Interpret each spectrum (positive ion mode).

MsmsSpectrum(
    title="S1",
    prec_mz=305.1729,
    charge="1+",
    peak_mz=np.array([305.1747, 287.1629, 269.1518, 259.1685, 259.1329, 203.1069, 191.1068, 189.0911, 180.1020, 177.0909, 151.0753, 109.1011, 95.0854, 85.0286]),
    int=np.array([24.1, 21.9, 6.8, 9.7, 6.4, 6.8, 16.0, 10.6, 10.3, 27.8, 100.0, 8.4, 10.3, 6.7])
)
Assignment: The ion is C18H25O4+. Likely class: Benzopyrans. tR 300 s.
Peak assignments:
  85.0286 C4H5O2+
  95.0854 C7H11+
  109.1011 C8H13+
  151.0753 C9H11O2+
  177.0909 C11H13O2+
  189.0911 C12H13O2+
  191.1068 C12H15O2+
  203.1069 C13H15O2+
  259.1329 C16H19O3+ loss of C2H6O
  259.1685 C17H23O2+ loss of CH2O2
  287.1629 C18H23O3+ loss of H2O
  305.1747 C18H25O4+ (precursor)

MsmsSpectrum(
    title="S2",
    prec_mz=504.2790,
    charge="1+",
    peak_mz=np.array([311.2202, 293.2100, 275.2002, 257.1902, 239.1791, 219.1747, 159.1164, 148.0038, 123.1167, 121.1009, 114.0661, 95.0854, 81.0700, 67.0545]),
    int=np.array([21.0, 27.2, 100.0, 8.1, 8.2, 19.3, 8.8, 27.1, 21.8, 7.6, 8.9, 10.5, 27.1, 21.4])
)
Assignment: The ion is C24H42NO10+. tR 304 s.
Peak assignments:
  67.0545 C5H7+
  81.0700 C6H9+
  95.0854 C7H11+
  121.1009 C9H13+
  123.1167 C9H15+
  159.1164 C12H15+
  219.1747 C15H23O+
  239.1791 C18H23+
  257.1902 C18H25O+
  275.2002 C18H27O2+
  293.2100 C18H29O3+
  311.2202 C18H31O4+

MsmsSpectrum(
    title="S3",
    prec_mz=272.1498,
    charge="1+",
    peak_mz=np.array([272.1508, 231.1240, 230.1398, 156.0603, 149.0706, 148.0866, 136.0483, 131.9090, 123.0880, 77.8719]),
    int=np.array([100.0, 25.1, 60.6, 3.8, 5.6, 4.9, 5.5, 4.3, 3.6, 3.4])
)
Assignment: The ion is C14H18N5O+. This ion alone may not settle the call. tR 704 s.
Peak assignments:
  148.0866 C8H10N3+
  149.0706 C8H9N2O+
  230.1398 C12H16N5+ loss of C2H2O
  231.1240 C12H15N4O+ loss of C2H3N
  272.1508 C14H18N5O+ (precursor)

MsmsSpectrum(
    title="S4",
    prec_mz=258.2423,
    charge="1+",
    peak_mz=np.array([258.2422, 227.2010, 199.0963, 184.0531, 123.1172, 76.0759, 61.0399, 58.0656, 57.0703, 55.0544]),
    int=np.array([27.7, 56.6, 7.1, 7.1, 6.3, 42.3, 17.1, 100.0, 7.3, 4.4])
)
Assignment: Ion C15H32NO2+, likely [M+H]+ of C15H31NO2; structure open. tR 316 s.
Peak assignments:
  55.0544 C4H7+
  57.0703 C4H9+
  58.0656 C3H8N+
  76.0759 C3H10NO+
  123.1172 C9H15+
  227.2010 C14H27O2+ loss of CH5N
  258.2422 C15H32NO2+ (precursor)

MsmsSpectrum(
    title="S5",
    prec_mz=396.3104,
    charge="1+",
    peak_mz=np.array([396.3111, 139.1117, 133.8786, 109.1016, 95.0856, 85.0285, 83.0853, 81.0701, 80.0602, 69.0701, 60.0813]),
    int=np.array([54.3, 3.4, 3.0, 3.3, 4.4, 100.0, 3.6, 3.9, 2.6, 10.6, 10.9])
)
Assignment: The ion is C23H42NO4+. tR 344 s.
Peak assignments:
  60.0813 C3H10N+
  69.0701 C5H9+
  85.0285 C4H5O2+
  95.0856 C7H11+
  396.3111 C23H42NO4+ (precursor)

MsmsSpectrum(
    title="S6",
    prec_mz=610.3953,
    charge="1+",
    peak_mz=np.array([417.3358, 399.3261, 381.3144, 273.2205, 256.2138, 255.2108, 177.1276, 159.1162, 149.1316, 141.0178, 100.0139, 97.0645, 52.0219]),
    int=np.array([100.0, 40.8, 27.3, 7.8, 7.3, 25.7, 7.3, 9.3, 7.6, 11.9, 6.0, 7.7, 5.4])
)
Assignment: Ion C33H56NO9+, likely [M+NH4]+ of C33H52O9; structure open. Likely class: Steroids and steroid derivatives. tR 326 s.
Peak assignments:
  97.0645 C6H9O+
  141.0178 C6H5O4+
  149.1316 C11H17+
  159.1162 C12H15+
  177.1276 C12H17O+
  255.2108 C19H27+
  273.2205 C19H29O+
  381.3144 C27H41O+
  399.3261 C27H43O2+
  417.3358 C27H45O3+

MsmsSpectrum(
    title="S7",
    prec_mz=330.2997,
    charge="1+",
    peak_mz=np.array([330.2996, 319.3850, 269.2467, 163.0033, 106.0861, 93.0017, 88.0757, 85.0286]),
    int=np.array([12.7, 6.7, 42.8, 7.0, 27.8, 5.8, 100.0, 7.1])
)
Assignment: The ion is C19H40NO3+. tR 364 s.
Peak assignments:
  85.0286 C4H5O2+
  88.0757 C4H10NO+
  106.0861 C4H12NO2+
  269.2467 C17H33O2+ loss of C2H7NO
  330.2996 C19H40NO3+ (precursor)

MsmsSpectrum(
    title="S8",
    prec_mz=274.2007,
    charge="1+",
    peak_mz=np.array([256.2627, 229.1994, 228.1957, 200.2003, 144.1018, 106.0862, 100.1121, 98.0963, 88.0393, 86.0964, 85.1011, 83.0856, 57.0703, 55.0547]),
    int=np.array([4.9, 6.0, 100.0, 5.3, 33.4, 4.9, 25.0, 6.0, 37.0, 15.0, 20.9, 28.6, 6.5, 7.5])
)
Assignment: Ion C14H28NO4+, likely [M+H]+ of C14H27NO4; structure open. Likely class: Carboxylic acids and derivatives. tR 320 s.
Peak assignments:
  55.0547 C4H7+
  57.0703 C4H9+
  83.0856 C6H11+
  85.1011 C6H13+
  86.0964 C5H12N+
  88.0393 C3H6NO2+
  98.0963 C6H12N+
  100.1121 C6H14N+
  106.0862 C4H12NO2+
  144.1018 C7H14NO2+
  200.2003 C12H26NO+ loss of C2H2O3
  228.1957 C13H26NO2+ loss of CH2O2

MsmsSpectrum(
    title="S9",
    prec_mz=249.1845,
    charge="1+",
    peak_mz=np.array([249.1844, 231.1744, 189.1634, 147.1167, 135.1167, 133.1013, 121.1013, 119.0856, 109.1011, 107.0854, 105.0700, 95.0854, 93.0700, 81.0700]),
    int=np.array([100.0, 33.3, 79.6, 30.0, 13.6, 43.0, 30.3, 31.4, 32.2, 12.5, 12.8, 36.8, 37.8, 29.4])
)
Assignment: The ion is C16H25O2+. tR 296 s.
Peak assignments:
  81.0700 C6H9+
  93.0700 C7H9+
  95.0854 C7H11+
  105.0700 C8H9+
  107.0854 C8H11+
  109.1011 C8H13+
  119.0856 C9H11+
  121.1013 C9H13+
  133.1013 C10H13+
  135.1167 C10H15+
  147.1167 C11H15+
  189.1634 C14H21+ loss of C2H4O2
  231.1744 C16H23O+ loss of H2O
  249.1844 C16H25O2+ (precursor)

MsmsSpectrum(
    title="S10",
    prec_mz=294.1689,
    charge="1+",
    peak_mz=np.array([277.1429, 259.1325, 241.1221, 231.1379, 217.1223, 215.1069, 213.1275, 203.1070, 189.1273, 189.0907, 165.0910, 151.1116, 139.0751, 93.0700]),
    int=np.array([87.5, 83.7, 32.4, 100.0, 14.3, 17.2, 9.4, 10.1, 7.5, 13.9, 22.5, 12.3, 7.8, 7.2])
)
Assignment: Ion C16H24NO4+, likely [M+NH4]+ of C16H20O4; structure open. tR 299 s.
Ranked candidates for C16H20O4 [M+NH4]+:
  CC1=C(C)C(=O)C(CCC2(C)CCC(=O)O2)=C(C)C1=O 24%
  CC(=CCC1=C(C)C(=O)C(C)=C(C)C1=O)CCC(=O)O 16%
  none of these 60%
Peak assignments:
  93.0700 C7H9+
  139.0751 C8H11O2+
  151.1116 C10H15O+
  165.0910 C10H13O2+
  189.0907 C12H13O2+
  189.1273 C13H17O+
  203.1070 C13H15O2+ loss of C3H9NO2
  213.1275 C15H17O+ loss of CH7NO3
  215.1069 C14H15O2+ loss of C2H9NO2
  217.1223 C14H17O2+ loss of C2H7NO2
  231.1379 C15H19O2+ loss of CH5NO2
  241.1221 C16H17O2+ loss of 2 H2O + NH3
  259.1325 C16H19O3+ loss of H2O + NH3
  277.1429 C16H21O4+ loss of NH3

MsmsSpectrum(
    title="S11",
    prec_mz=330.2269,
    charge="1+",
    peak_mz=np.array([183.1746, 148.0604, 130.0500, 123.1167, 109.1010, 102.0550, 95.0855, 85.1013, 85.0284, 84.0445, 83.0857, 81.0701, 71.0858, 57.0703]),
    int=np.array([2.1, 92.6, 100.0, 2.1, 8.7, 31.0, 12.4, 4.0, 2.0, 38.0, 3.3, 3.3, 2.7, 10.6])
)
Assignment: Neutral formula C17H31NO5 ([M+H]+); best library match glutamate dodecanoic acid, SMILES CCCCCCCCCCCC(=O)NC(CCC(=O)O)C(=O)O. Chain isomers are possible. tR 331 s.
Peak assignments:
  57.0703 C4H9+
  71.0858 C5H11+
  81.0701 C6H9+
  83.0857 C6H11+
  84.0445 C4H6NO+
  85.1013 C6H13+
  95.0855 C7H11+
  102.0550 C4H8NO2+
  109.1010 C8H13+
  123.1167 C9H15+
  130.0500 C5H8NO3+
  148.0604 C5H10NO4+
  183.1746 C12H23O+

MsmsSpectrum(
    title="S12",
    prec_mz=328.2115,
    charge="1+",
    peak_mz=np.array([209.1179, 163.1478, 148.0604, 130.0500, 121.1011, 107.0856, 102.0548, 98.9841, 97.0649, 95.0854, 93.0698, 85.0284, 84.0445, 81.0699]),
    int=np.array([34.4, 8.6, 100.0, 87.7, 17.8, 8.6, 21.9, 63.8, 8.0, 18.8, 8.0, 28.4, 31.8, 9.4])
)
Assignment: The ion is C17H30NO5+. Likely class: Carboxylic acids and derivatives. tR 310 s.
Peak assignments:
  81.0699 C6H9+
  84.0445 C4H6NO+
  85.0284 C4H5O2+
  93.0698 C7H9+
  95.0854 C7H11+
  97.0649 C6H9O+
  102.0548 C4H8NO2+
  107.0856 C8H11+
  121.1011 C9H13+
  130.0500 C5H8NO3+
  148.0604 C5H10NO4+
  163.1478 C12H19+
  209.1179 C12H17O3+

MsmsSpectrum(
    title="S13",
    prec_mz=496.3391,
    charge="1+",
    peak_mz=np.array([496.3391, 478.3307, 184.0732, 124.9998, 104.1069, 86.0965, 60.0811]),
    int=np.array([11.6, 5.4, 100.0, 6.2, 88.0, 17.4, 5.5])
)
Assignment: Fragments are those of a lysophosphatidylcholine. Mass fits LPC 16:0, C24H50NO7P, as [M+H]+. The spectrum gives chain length, not branching or attachment site. tR 377 s.
Peak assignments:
  60.0811 C3H10N+
  86.0965 C5H12N+
  104.1069 C5H14NO+
  124.9998 C2H6O4P+
  184.0732 C5H15NO4P+
  478.3307 C24H49NO6P+ loss of H2O
  496.3391 C24H51NO7P+ (precursor)

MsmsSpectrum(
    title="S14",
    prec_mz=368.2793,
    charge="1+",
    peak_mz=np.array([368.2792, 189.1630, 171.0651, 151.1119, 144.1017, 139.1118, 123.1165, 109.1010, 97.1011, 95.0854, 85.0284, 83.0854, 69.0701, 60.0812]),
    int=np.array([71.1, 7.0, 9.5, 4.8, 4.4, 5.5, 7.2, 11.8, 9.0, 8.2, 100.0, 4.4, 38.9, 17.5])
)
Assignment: Lipid: CAR 14:2 (C21H37NO4, [M+H]+). tR 302 s.
Peak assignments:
  60.0812 C3H10N+
  69.0701 C5H9+
  83.0854 C6H11+
  85.0284 C4H5O2+
  95.0854 C7H11+
  97.1011 C7H13+
  109.1010 C8H13+
  123.1165 C9H15+
  139.1118 C9H15O+
  144.1017 C7H14NO2+
  151.1119 C10H15O+
  171.0651 C8H11O4+
  189.1630 C14H21+
  368.2792 C21H38NO4+ (precursor)

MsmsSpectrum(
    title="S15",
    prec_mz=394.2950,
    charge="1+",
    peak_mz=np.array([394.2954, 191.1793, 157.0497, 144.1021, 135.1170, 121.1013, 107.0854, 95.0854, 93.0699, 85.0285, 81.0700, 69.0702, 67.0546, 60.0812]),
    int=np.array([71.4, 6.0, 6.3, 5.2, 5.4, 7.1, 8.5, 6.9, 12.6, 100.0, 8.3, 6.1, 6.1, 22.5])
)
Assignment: The ion is C23H40NO4+. Likely class: Fatty Acyls. tR 333 s.
Peak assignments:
  60.0812 C3H10N+
  67.0546 C5H7+
  69.0702 C5H9+
  81.0700 C6H9+
  85.0285 C4H5O2+
  93.0699 C7H9+
  95.0854 C7H11+
  107.0854 C8H11+
  121.1013 C9H13+
  135.1170 C10H15+
  144.1021 C7H14NO2+
  157.0497 C7H9O4+
  191.1793 C14H23+
  394.2954 C23H40NO4+ (precursor)

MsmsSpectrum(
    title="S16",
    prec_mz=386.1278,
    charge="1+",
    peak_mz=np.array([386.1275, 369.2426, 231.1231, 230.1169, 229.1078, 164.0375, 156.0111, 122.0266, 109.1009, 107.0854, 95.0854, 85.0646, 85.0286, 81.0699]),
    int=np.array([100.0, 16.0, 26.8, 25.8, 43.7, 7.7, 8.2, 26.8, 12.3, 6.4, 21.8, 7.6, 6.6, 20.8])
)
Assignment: Ion C18H20N5O3S+, likely [M+H]+ of C18H19N5O3S; structure open. tR 307 s.
Ranked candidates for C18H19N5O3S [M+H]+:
  Nc1ccc(S(=O)(=O)Nc2nc3ccccc3nc2N2CCOCC2)cc1 16%
  none of these 84%
Peak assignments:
  81.0699 C6H9+
  85.0286 C4H5O2+
  85.0646 C5H9O+
  95.0854 C7H11+
  107.0854 C8H11+
  109.1009 C8H13+
  122.0266 C3H8NO2S+
  156.0111 C6H6NO2S+
  164.0375 C5H10NO3S+
  229.1078 C12H13N4O+
  230.1169 C14H16NO2+
  231.1231 C12H15N4O+
  386.1275 C18H20N5O3S+ (precursor)

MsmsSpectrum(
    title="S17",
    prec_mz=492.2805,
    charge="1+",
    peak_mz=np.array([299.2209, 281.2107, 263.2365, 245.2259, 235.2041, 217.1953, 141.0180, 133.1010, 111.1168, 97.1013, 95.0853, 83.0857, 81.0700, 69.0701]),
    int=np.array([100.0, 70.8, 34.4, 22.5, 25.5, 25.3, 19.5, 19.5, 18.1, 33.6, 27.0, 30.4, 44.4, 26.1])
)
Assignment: Ion C23H42NO10+, likely [M+NH4]+ of C23H38O10; structure open. tR 316 s.
Peak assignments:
  69.0701 C5H9+
  81.0700 C6H9+
  83.0857 C6H11+
  95.0853 C7H11+
  97.1013 C7H13+
  111.1168 C8H15+
  133.1010 C10H13+
  141.0180 C6H5O4+
  217.1953 C16H25+
  245.2259 C18H29+
  263.2365 C18H31O+
  281.2107 C17H29O3+
  299.2209 C17H31O4+

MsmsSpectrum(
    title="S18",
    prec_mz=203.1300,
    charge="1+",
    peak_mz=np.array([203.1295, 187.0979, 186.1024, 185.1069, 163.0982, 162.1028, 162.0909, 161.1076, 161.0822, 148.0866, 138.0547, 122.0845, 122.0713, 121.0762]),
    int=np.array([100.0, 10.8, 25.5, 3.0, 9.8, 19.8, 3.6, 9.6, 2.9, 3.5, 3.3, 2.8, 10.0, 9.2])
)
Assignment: The ion is C11H15N4+. tR 704 s.
Peak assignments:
  121.0762 C7H9N2+ loss of C4H6N2
  122.0713 C6H8N3+ loss of C5H7N
  122.0845 C7H10N2+•
  148.0866 C8H10N3+ loss of C3H5N
  161.0822 C8H9N4+ loss of C3H6
  161.1076 C10H13N2+ loss of CH2N2
  162.0909 C8H10N4+•
  162.1028 C9H12N3+ loss of C2H3N
  163.0982 C8H11N4+ loss of C3H4
  186.1024 C11H12N3+ loss of NH3
  187.0979 C10H11N4+ loss of CH4
  203.1295 C11H15N4+ (precursor)

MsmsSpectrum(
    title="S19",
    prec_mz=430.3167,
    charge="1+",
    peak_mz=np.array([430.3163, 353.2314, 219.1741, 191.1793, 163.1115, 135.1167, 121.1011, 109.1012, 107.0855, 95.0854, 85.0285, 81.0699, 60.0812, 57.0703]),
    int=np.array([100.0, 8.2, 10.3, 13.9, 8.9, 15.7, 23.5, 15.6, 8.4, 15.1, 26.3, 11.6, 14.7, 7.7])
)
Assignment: [M+H]+ of CAR 16:1;O2, C23H43NO6 (rule-based lipid annotation). tR 297 s.
Peak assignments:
  57.0703 C4H9+
  60.0812 C3H10N+
  81.0699 C6H9+
  85.0285 C4H5O2+
  95.0854 C7H11+
  107.0855 C8H11+
  109.1012 C8H13+
  121.1011 C9H13+
  135.1167 C10H15+
  163.1115 C11H15O+
  191.1793 C14H23+
  219.1741 C15H23O+
  353.2314 C20H33O5+ loss of C3H11NO
  430.3163 C23H44NO6+ (precursor)

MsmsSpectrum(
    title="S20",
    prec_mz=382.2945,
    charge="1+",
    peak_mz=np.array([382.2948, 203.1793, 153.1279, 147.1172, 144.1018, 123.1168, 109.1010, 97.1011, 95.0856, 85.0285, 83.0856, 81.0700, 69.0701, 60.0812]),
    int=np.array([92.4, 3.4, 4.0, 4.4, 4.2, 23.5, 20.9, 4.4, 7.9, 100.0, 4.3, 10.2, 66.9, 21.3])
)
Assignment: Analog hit: CAR 18:2 | [M+H]+ | delta -42.0470 | -C3H6. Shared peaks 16, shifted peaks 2. Ion C22H40NO4+, neutral C22H39NO4. Reads as C3H6 fewer (shorter chain). The formula is firmer than the structure. tR 319 s.
Peak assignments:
  60.0812 C3H10N+
  69.0701 C5H9+
  81.0700 C6H9+
  83.0856 C6H11+
  85.0285 C4H5O2+
  95.0856 C7H11+
  97.1011 C7H13+
  109.1010 C8H13+
  123.1168 C9H15+
  144.1018 C7H14NO2+
  147.1172 C11H15+
  203.1793 C15H23+
  382.2948 C22H40NO4+ (precursor)

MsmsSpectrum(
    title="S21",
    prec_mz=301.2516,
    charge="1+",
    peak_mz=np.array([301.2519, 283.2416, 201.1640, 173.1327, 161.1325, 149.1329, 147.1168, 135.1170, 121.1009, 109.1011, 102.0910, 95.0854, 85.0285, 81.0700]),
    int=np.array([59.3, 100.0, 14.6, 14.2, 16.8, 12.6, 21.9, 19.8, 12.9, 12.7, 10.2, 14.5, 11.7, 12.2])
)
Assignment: The ion is C21H33O+. tR 315 s.
Peak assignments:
  81.0700 C6H9+
  95.0854 C7H11+
  109.1011 C8H13+
  121.1009 C9H13+
  135.1170 C10H15+
  147.1168 C11H15+
  149.1329 C11H17+
  161.1325 C12H17+
  173.1327 C13H17+
  201.1640 C15H21+
  283.2416 C21H31+ loss of H2O
  301.2519 C21H33O+ (precursor)

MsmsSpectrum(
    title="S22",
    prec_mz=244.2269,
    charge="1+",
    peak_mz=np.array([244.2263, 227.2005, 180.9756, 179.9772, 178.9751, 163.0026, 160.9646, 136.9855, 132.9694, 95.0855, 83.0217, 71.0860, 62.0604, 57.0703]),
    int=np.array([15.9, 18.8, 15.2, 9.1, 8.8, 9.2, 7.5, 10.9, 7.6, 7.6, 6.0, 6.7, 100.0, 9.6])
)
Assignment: Fragments are those of a N-acylethanolamine. Mass fits NAE 12:0, C14H29NO2, as [M+H]+. tR 339 s.
Peak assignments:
  57.0703 C4H9+
  62.0604 C2H8NO+
  71.0860 C5H11+
  95.0855 C7H11+
  227.2005 C14H27O2+ loss of NH3
  244.2263 C14H30NO2+ (precursor)

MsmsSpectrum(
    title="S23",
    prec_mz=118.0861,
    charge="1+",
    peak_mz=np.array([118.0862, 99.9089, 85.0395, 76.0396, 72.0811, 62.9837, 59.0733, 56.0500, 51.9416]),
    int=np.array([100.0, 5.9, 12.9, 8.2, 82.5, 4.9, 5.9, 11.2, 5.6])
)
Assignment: The ion is C5H12NO2+. Likely class: Carboxylic acids and derivatives. tR 621 s.
Peak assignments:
  56.0500 C3H6N+ loss of C2H6O2
  72.0811 C4H10N+ loss of CH2O2
  76.0396 C2H6NO2+ loss of C3H6
  118.0862 C5H12NO2+ (precursor)

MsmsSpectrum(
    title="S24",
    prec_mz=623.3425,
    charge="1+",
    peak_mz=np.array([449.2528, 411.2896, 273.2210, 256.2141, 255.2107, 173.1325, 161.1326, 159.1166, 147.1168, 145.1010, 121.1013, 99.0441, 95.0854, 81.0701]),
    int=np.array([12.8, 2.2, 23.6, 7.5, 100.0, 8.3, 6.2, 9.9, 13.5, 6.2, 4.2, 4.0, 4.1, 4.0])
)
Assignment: Ion C33H51O11+, likely [M+H]+ of C33H50O11; structure open. Likely class: Steroids and steroid derivatives. tR 325 s.
Ranked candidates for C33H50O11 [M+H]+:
  CC1C2C(CC3C4CCC5CC(OC6OC(C(=O)O)C(O)C(O)C6O)CCC5(C)C4CCC32C)OC12CCC(C(=O)O)CO2 (in silico) 14%
  none of these 86%
Peak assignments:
  81.0701 C6H9+
  95.0854 C7H11+
  121.1013 C9H13+
  145.1010 C11H13+
  147.1168 C11H15+
  159.1166 C12H15+
  161.1326 C12H17+
  173.1325 C13H17+
  255.2107 C19H27+
  273.2210 C19H29O+
  449.2528 C25H37O7+

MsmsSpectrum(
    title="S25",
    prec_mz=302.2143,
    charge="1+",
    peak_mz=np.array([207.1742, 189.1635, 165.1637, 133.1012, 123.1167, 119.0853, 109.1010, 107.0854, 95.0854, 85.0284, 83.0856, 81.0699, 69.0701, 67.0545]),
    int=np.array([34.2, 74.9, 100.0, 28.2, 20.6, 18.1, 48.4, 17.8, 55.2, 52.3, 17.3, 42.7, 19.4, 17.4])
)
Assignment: Best ion formula, uncertain: C16H32NO2S+. tR 307 s.
Peak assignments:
  67.0545 C5H7+
  69.0701 C5H9+
  81.0699 C6H9+
  83.0856 C6H11+
  85.0284 C4H5O2+
  95.0854 C7H11+
  107.0854 C8H11+
  109.1010 C8H13+
  119.0853 C9H11+
  123.1167 C9H15+
  133.1012 C10H13+
  165.1637 C12H21+
  189.1635 C14H21+
  207.1742 C14H23O+ loss of C2H9NOS

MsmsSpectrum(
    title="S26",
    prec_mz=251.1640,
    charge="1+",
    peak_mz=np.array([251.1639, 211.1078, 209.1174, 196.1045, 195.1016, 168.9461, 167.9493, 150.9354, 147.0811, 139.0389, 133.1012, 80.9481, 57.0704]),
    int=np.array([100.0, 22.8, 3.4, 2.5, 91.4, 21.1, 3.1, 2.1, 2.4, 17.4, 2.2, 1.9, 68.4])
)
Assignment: Ion C15H23O3+, likely [M+H]+ of C15H22O3; structure open. Likely class: Benzene and substituted derivatives. tR 335 s.
Ranked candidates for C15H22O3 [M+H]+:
  3,5-Di-Tert-Butyl-4-Hydroxybenzoic Acid, CC(C)(C)c1cc(C(=O)O)cc(C(C)(C)C)c1O 30%
  none of these 70%
Peak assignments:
  57.0704 C4H9+
  139.0389 C7H7O3+
  195.1016 C11H15O3+ loss of C4H8
  251.1639 C15H23O3+ (precursor)

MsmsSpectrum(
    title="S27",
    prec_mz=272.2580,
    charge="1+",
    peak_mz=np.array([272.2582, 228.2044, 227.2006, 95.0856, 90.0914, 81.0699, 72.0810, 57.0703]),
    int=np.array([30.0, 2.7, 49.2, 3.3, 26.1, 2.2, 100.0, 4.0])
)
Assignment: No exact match. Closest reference: Lauryl diethanolamide, CCCCCCCCCCCC(=O)N(CCO)CCO ([M+H]+ 288.2533), shifted by -15.9949 (-O). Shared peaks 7, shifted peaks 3. So [M+H]+ of C16H33NO2. Suggests one oxygen fewer (a deoxy form). Treat the relationship as a lead only. tR 324 s.
Peak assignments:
  57.0703 C4H9+
  72.0810 C4H10N+
  81.0699 C6H9+
  90.0914 C4H12NO+
  95.0856 C7H11+
  227.2006 C14H27O2+ loss of C2H7N
  272.2582 C16H34NO2+ (precursor)

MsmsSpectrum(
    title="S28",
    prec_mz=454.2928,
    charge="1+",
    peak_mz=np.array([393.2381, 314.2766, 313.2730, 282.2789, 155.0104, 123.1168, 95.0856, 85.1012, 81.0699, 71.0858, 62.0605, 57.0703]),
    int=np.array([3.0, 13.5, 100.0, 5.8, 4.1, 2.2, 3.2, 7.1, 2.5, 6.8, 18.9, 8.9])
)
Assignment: Lipid: LPE 16:0 (C21H44NO7P, [M+H]+). tR 369 s.
Peak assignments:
  57.0703 C4H9+
  62.0605 C2H8NO+
  71.0858 C5H11+
  85.1012 C6H13+
  155.0104 C3H8O5P+
  282.2789 C18H36NO+
  313.2730 C19H37O3+

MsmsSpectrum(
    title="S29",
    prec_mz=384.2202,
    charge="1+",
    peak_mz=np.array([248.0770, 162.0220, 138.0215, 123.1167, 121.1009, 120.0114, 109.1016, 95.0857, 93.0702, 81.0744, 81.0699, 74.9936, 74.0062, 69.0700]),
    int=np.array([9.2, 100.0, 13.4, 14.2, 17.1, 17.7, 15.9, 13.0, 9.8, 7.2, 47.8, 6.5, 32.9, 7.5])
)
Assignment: Ion C20H34NO4S+, likely [M+H]+ of C20H33NO4S; structure open. tR 327 s.
Peak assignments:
  69.0700 C5H9+
  74.0062 C2H4NS+
  81.0699 C6H9+
  93.0702 C7H9+
  95.0857 C7H11+
  109.1016 C8H13+
  120.0114 C3H6NO2S+
  121.1009 C9H13+
  123.1167 C9H15+
  138.0215 C3H8NO3S+
  162.0220 C5H8NO3S+

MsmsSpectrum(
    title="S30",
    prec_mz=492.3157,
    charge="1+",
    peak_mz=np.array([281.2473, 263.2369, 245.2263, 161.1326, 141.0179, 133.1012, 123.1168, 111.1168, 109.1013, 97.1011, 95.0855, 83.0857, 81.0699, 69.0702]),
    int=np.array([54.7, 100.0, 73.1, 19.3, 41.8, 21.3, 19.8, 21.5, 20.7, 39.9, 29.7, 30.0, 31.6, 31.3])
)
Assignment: Ion C24H46NO9+, likely [M+NH4]+ of C24H42O9; structure open. Likely class: Fatty Acyls. tR 317 s.
Ranked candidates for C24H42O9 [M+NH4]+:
  CCCCCCC(CC=CCCCCCCCC(=O)O)OC1OC(C(=O)O)C(O)C(O)C1O (in silico) 8%
  CCCCCCCCC=CC(CCCCCCC(=O)O)OC1OC(C(=O)O)C(O)C(O)C1O (in silico) 3%
  none of these 89%
Peak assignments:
  69.0702 C5H9+
  81.0699 C6H9+
  83.0857 C6H11+
  95.0855 C7H11+
  97.1011 C7H13+
  109.1013 C8H13+
  111.1168 C8H15+
  123.1168 C9H15+
  133.1012 C10H13+
  141.0179 C6H5O4+
  161.1326 C12H17+
  245.2263 C18H29+
  263.2369 C18H31O+
  281.2473 C18H33O2+

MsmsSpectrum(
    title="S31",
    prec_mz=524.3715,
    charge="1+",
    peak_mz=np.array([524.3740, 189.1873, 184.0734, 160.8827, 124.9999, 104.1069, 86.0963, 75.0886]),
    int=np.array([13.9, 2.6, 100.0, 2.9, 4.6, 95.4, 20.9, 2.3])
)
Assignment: Lipid: LPC 18:0 (C26H54NO7P, [M+H]+). tR 418 s.
Peak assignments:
  86.0963 C5H12N+
  104.1069 C5H14NO+
  124.9999 C2H6O4P+
  184.0734 C5H15NO4P+
  524.3740 C26H55NO7P+ (precursor)

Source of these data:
Organism: Homo sapiens
MS platform: Q Exactive
Study design: Urine metabolomics of children and adolescents comparing healthy participants with those with type 1 diabetes. Untargeted LC-MS/MS profiling of urine samples, with solvent blanks, washes and standard mixes as controls.
Preparation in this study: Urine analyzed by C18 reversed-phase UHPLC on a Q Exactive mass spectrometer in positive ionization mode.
Sample: material: urine; clinical group: healthy; method: C18 RP-UHPLC positive mode, Q Exactive
Project: SEED Grants - - Urine
Repository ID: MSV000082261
